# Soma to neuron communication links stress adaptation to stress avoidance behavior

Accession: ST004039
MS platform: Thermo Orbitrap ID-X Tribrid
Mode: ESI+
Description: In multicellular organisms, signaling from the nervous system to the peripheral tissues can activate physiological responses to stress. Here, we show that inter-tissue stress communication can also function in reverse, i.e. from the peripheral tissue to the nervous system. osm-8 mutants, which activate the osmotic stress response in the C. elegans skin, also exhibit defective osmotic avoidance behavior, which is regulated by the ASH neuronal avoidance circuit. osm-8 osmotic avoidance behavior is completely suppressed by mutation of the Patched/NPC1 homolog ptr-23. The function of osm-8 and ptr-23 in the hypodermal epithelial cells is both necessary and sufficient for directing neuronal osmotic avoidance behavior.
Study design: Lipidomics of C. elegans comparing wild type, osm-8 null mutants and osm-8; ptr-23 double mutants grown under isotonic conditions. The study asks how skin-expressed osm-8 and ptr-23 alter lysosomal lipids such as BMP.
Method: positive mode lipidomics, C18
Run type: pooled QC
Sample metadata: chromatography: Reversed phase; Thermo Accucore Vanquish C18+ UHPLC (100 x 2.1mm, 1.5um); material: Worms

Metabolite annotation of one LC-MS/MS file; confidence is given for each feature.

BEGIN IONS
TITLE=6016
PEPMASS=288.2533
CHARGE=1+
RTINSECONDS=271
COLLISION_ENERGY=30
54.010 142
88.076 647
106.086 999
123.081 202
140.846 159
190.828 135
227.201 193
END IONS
Lauryl diethanolamide, CCCCCCCCCCCC(=O)N(CCO)CCO or a close isomer (C16H33NO3, [M+H]+). Class: Fatty Acyls. Estimated probability 0.96.
Structure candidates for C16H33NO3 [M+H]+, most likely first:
- 0.15 Lauryl diethanolamide, CCCCCCCCCCCC(=O)N(CCO)CCO
- 0.85 other
Annotated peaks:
- 227.201 C14H27O2+ (loss of C2H7NO)
- 123.081 C8H11O+
- 106.086 C4H12NO2+
- 88.076 C4H10NO+

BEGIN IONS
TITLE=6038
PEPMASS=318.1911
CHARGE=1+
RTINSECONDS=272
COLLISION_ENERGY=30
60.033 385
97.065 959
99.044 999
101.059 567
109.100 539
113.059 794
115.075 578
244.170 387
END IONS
Best ion formula, uncertain: C15H28NO6+. Estimated probability 0.87.
Annotated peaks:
- 115.075 C6H11O2+
- 113.059 C6H9O2+
- 109.100 C8H13+
- 101.059 C5H9O2+
- 99.044 C5H7O2+
- 97.065 C6H9O+

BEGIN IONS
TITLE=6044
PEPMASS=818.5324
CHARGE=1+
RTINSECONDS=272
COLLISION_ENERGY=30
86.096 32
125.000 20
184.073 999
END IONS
Lipid PC 38:8;O (C46H76NO9P, [M+H]+); chains and positions are not fixed. Estimated probability 0.94.
Annotated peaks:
- 184.073 C5H15NO4P+

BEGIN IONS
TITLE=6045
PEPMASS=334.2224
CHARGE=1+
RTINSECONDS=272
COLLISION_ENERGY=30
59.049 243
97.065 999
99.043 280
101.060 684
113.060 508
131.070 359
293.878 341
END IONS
The ion is C16H32NO6+. Estimated probability 0.95.
Annotated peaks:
- 131.070 C6H11O3+
- 113.060 C6H9O2+
- 101.060 C5H9O2+
- 99.043 C5H7O2+
- 97.065 C6H9O+
- 59.049 C3H7O+

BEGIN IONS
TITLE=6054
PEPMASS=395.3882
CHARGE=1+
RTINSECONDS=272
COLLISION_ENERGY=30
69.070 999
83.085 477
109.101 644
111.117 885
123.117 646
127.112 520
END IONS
The ion is C26H51O2+. Estimated probability 0.98.
Annotated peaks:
- 127.112 C8H15O+
- 123.117 C9H15+
- 111.117 C8H15+
- 109.101 C8H13+
- 83.085 C6H11+
- 69.070 C5H9+

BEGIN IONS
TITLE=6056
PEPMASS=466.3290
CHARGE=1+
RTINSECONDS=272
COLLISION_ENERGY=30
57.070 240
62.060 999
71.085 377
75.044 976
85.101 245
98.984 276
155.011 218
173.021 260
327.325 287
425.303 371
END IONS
The ion is C23H49NO6P+. Class: Glycerophospholipids. Estimated probability 0.96.
Annotated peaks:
- 425.303 C21H46O6P+ (loss of C2H3N)
- 327.325 C21H43O2+
- 173.021 C3H10O6P+
- 155.011 C3H8O5P+
- 98.984 H4O4P+
- 85.101 C6H13+
- 75.044 C3H7O2+
- 71.085 C5H11+
- 62.060 C2H8NO+
- 57.070 C4H9+

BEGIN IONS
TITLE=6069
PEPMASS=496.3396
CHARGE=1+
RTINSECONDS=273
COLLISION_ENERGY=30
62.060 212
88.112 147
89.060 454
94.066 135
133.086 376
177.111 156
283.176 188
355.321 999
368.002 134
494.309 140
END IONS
The ion is C24H51NO7P+. Class: Glycerophospholipids. Estimated probability 1.00.
Annotated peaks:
- 355.321 C22H43O3+
- 94.066 C6H8N+
- 88.112 C5H14N+
- 62.060 C2H8NO+

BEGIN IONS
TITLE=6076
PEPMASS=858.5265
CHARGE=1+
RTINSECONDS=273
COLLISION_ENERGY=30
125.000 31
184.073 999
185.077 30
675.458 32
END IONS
The ion is C46H78NNaO10P+. Class: Glycerophospholipids. Another ion of the same compound would help confirm this. Estimated probability 0.90.
